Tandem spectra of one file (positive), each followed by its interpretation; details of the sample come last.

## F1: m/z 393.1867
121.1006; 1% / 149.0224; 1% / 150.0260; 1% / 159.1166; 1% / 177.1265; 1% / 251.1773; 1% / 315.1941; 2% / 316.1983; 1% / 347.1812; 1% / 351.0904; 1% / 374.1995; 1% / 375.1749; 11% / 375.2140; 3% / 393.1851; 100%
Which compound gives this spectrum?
No confident match or formula. Elutes at 258 s.

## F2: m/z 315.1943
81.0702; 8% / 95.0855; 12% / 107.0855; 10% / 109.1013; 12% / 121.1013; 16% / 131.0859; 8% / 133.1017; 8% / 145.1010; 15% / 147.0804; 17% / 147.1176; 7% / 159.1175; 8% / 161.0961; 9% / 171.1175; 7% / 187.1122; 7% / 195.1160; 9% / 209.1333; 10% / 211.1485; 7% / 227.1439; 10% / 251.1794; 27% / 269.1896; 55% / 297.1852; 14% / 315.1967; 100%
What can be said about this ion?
Main product ions: 297.1852 C20H25O2+, 269.1896 C19H25O+, 251.1794 C19H23+, 147.0804 C10H11O+, 145.1010 C11H13+, 121.1013 C9H13+. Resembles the [M+H-H2O]+ spectrum of 7-hydroxy-1,4a-dimethyl-9-oxo-7-propan-2-yl-2,3,4,4b,5,6,10,10a-octahydrophenanthrene-1-carboxylic acid (CC(C)C1(O)C=C2C(=O)CC3C(C)(C(=O)O)CCCC3(C)C2CC1, m/z 317.2111); the precursor differs by -H2. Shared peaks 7, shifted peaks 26. Ion formula C20H27O3+. The link is tentative. Elutes at 258 s.

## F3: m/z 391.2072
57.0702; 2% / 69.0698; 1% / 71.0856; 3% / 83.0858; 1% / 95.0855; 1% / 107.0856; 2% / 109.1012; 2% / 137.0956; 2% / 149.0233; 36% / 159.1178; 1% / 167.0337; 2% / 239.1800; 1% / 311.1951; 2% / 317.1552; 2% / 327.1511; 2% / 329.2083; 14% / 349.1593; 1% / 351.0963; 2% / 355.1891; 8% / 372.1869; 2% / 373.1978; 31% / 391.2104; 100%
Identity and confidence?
Likely formula C20H32O6 ([M+Na]+, ion C20H32NaO6+). (p = 0.92). Elutes at 260 s.

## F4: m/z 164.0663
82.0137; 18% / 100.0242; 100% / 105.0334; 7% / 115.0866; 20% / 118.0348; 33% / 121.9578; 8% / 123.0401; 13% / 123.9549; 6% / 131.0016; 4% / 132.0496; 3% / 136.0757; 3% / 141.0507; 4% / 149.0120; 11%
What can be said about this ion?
Unknown. Elutes at 261 s.

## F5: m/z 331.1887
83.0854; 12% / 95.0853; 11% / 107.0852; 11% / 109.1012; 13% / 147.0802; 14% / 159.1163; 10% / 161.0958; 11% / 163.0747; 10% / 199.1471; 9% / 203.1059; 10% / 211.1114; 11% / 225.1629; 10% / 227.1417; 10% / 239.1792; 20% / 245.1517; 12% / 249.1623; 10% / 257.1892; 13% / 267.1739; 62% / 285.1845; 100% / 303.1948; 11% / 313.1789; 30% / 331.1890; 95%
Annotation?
Assigned ions: 285.1845 C19H25O2+, 267.1739 C19H23O+. The ion is C20H27O4+. (p = 1.00). Elutes at 264 s.

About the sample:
Organism or sample type: Mandrillus sphinx
Instrument: Q Exactive
Method: LC-MS/MS, Q Exactive, DDA
Material: feces
Extract: 50% methanol
Project: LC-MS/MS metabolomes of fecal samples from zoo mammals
